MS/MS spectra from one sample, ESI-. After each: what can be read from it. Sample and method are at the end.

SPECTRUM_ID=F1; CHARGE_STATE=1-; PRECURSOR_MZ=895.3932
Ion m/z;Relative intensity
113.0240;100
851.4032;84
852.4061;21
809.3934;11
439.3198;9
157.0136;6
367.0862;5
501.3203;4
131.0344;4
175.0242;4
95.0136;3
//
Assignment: C44H63O19-; most likely C44H64O19 as [M-H]-. No structure assigned. Estimated probability 0.94. tR 5.5 min. Energy setting: 30.
Annotated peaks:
  113.0240: C5H5O3-
  157.0136: C6H5O5-
  367.0862: C13H19O12-
  439.3198: C29H43O3-
  501.3203: C30H45O6-
  809.3934: C41H61O16- loss of C3H2O3
  851.4032: C43H63O17- loss of CO2

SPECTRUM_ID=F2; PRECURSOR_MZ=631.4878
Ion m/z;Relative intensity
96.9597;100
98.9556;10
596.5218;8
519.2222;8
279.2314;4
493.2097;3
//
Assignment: No annotation. tR 5.6 min. Energy setting: 30.

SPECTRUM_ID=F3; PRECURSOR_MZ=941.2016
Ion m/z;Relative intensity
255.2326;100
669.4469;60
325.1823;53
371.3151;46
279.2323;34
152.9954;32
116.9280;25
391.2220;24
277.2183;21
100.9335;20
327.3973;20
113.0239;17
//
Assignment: Not annotated. tR 5.6 min. Energy setting: 30.

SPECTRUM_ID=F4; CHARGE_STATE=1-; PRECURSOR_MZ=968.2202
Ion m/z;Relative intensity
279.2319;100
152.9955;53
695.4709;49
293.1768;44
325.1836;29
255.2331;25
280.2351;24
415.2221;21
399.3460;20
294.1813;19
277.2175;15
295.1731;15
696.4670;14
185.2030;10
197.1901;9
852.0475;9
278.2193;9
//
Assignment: No confident match or formula. tR 5.6 min. Energy setting: 30.

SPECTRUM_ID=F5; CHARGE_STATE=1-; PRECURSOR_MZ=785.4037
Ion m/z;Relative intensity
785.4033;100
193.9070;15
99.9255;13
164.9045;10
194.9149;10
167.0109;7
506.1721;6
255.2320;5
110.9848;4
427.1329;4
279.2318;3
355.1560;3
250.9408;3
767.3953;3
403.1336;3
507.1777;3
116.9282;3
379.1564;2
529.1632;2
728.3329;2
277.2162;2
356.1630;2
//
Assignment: No confident match or formula. tR 5.6 min. Energy setting: 30.

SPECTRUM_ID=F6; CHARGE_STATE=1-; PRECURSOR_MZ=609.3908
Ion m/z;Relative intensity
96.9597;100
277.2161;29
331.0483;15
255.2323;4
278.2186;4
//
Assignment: Unassigned. tR 5.7 min. Energy setting: 30.

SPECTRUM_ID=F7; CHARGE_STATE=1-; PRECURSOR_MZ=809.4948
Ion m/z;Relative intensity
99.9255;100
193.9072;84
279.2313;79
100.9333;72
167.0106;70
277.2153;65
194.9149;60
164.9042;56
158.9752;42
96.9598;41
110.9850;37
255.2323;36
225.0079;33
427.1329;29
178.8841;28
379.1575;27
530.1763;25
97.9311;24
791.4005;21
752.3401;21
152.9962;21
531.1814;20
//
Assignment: Unassigned. tR 5.7 min. Energy setting: 30.

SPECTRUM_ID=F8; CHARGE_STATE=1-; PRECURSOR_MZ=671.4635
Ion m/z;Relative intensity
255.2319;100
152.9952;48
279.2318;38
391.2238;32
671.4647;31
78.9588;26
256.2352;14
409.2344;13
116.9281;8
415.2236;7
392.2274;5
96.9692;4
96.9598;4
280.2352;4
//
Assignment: Fragments are those of a phosphatidic acid. Mass fits PA 16:0_18:2, C37H69O8P, as [M-H]-. Chain lengths come from the fragments; sn-positions and double-bond positions are open. tR 5.8 min. Energy setting: 30.
Annotated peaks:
  78.9588: O3P-
  96.9692: H2O4P-
  152.9952: C3H6O5P-
  255.2319: C16H31O2-
  279.2318: C18H31O2-
  391.2238: C19H36O6P-
  409.2344: C19H38O7P-
  415.2236: C21H36O6P-
  671.4647: C37H68O8P- (precursor)

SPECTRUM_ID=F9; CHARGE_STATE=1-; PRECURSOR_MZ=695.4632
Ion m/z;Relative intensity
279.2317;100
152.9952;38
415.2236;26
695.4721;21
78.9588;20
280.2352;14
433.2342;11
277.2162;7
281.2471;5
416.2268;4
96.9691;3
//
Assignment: Head-group and chain ions give phosphatidic acid: PA 18:2_18:2, C39H69O8P, [M-H]-. tR 5.8 min. Energy setting: 30.
Annotated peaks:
  78.9588: O3P-
  152.9952: C3H6O5P-
  277.2162: C18H29O2-
  279.2317: C18H31O2-
  281.2471: C18H33O2-
  415.2236: C21H36O6P-
  433.2342: C21H38O7P-

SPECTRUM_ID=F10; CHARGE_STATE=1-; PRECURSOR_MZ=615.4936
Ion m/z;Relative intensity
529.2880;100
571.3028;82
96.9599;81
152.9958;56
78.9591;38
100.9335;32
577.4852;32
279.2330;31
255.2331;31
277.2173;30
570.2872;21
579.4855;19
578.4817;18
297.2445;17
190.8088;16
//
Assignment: No annotation. tR 5.8 min. Energy setting: 30.

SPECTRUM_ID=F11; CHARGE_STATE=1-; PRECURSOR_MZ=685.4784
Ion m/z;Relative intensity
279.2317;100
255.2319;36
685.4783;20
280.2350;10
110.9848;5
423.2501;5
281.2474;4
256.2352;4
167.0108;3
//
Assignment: C38H70O8P-; most likely C38H71O8P as [M-H]-. No structure assigned. Likely class: Glycerophospholipids. Estimated probability 1.00. tR 5.8 min. Energy setting: 30.
Annotated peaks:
  110.9848: CH4O4P-
  255.2319: C16H31O2-
  279.2317: C18H31O2-
  281.2474: C18H33O2-
  423.2501: C20H40O7P-
  685.4783: C38H70O8P- (precursor)
Candidates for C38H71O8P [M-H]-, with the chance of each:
  CCCCCC=CCC=CCCCCCCCC(=O)OCC(COP(=O)(O)OC)OC(=O)CCCCCCCCCCCCCCC (in silico) 0.13
  CCCCCCC=CCCCCCCCC(=O)OCC(COP(=O)(O)OC)OC(=O)CCCCCCCC=CCCCCCCCC 0.11
  CCCCCCCC=CCCCCCCCC(=O)OCC(COP(=O)(O)OC)OC(=O)CCCCCCCC=CCCCCCCC 0.04
  not listed 0.72

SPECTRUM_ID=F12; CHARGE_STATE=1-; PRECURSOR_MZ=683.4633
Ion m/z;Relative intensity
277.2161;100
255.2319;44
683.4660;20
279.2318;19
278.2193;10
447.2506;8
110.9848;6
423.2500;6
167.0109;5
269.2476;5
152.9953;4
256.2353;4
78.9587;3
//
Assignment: Level 3: C38H69O8P | [M-H]- | *OCC(COP(=O)(O)OC)O* with * = 2 chains, 34:3 in total or isomer. Only the total of carbons and double bonds is known. tR 5.8 min. Energy setting: 30.
Annotated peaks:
  110.9848: CH4O4P-
  167.0109: C4H8O5P-
  255.2319: C16H31O2-
  277.2161: C18H29O2-
  683.4660: C38H68O8P- (precursor)

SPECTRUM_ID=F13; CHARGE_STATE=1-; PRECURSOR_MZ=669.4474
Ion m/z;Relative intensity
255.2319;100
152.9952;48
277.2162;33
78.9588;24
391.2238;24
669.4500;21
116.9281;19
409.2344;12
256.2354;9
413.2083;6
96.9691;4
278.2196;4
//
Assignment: Fragments are those of a phosphatidic acid. Mass fits PA 16:0_18:3, C37H67O8P, as [M-H]-. tR 5.8 min. Energy setting: 30.
Annotated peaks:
  78.9588: O3P-
  96.9691: H2O4P-
  152.9952: C3H6O5P-
  255.2319: C16H31O2-
  277.2162: C18H29O2-
  391.2238: C19H36O6P-
  409.2344: C19H38O7P-
  413.2083: C21H34O6P-
  669.4500: C37H66O8P- (precursor)

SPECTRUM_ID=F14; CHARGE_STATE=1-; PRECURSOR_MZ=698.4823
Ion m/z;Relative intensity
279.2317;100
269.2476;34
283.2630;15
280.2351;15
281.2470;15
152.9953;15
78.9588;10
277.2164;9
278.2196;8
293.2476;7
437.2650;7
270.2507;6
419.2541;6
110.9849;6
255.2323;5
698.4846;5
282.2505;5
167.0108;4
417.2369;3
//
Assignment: Unknown. tR 5.8 min. Energy setting: 30.

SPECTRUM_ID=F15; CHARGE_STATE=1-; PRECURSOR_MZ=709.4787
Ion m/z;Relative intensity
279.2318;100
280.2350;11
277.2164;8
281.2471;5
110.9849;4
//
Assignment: Lipid *OCC(COP(=O)(O)OC)O* with * = 2 chains, 36:4 in total (C40H71O8P, [M-H]-), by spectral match. Only the total of carbons and double bonds is known. tR 5.8 min. Energy setting: 30.
Annotated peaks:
  110.9849: CH4O4P-
  277.2164: C18H29O2-
  279.2318: C18H31O2-
  281.2471: C18H33O2-

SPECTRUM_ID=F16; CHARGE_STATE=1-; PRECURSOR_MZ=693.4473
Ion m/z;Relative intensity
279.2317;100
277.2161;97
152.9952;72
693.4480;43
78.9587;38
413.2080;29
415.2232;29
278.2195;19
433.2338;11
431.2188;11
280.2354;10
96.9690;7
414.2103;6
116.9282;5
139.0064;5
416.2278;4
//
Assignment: Level 3: PA 18:2_18:3 | C39H67O8P | [M-H]-. tR 5.9 min. Energy setting: 30.
Annotated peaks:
  78.9587: O3P-
  96.9690: H2O4P-
  152.9952: C3H6O5P-
  277.2161: C18H29O2-
  279.2317: C18H31O2-
  413.2080: C21H34O6P-
  415.2232: C21H36O6P-
  431.2188: C21H36O7P-
  433.2338: C21H38O7P-
  693.4480: C39H66O8P- (precursor)

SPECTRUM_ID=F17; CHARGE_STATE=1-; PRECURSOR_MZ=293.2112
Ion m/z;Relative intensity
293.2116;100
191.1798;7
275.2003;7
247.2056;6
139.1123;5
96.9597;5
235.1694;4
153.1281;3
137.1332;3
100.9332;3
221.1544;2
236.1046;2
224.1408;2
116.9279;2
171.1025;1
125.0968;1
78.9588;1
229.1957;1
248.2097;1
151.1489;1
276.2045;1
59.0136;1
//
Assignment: Composition C18H29O3-; not identified further. Likely class: Fatty Acyls. Estimated probability 1.00. tR 5.9 min. Energy setting: 30.
Annotated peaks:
  59.0136: C2H3O2-
  125.0968: C8H13O-
  137.1332: C10H17-
  139.1123: C9H15O-
  151.1489: C11H19-
  153.1281: C10H17O-
  171.1025: C9H15O3-
  191.1798: C14H23-
  221.1544: C14H21O2- loss of C4H8O
  224.1408: C13H20O3-•
  229.1957: C17H25- loss of CH2O2 + H2O
  235.1694: C15H23O2- loss of C3H6O
  247.2056: C17H27O- loss of CH2O2
  275.2003: C18H27O2- loss of H2O
  293.2116: C18H29O3- (precursor)

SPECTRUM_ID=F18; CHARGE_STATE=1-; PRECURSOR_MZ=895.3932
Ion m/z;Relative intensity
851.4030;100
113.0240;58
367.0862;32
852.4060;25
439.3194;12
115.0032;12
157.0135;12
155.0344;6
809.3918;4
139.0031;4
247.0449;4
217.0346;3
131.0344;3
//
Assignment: C44H63O19-; most likely C44H64O19 as [M-H]-. No structure assigned. Estimated probability 0.94. tR 5.9 min. Energy setting: 30.
Annotated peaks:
  113.0240: C5H5O3-
  115.0032: C4H3O4-
  155.0344: C7H7O4-
  157.0135: C6H5O5-
  367.0862: C13H19O12-
  439.3194: C29H43O3-
  809.3918: C41H61O16- loss of C3H2O3
  851.4030: C43H63O17- loss of CO2

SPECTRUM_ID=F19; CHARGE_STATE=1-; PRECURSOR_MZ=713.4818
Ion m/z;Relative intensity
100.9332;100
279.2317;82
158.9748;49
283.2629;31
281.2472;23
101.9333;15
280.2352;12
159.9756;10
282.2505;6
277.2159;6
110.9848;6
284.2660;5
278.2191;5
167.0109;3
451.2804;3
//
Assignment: No annotation. tR 5.9 min. Energy setting: 30.

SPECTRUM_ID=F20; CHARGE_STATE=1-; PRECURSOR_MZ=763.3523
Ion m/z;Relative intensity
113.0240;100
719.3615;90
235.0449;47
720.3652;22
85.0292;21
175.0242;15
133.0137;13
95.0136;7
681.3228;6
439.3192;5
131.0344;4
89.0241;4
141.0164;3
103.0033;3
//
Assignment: C39H55O15-; most likely C39H56O15 as [M-H]-. No structure assigned. Estimated probability 0.95. tR 5.9 min. Energy setting: 30.
Annotated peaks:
  85.0292: C4H5O2-
  95.0136: C5H3O2-
  113.0240: C5H5O3-
  131.0344: C5H7O4-
  133.0137: C4H5O5-
  175.0242: C6H7O6-
  235.0449: C8H11O8-
  439.3192: C29H43O3-
  719.3615: C38H55O13- loss of CO2

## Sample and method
Organism or sample type: Medicago sativa (alfalfa silage)
Instrument: Thermo Orbitrap Exploris 120
Method: negative mode
Treatment: no inoculation (water spray control)
Material: alfalfa silage
This injection: factor: No inoculation; chromatography: Reversed phase; Phenomenex Kinetex HILIC (50 x 2.1 mm, 2.6 μm); sample source: CK Silage
Study: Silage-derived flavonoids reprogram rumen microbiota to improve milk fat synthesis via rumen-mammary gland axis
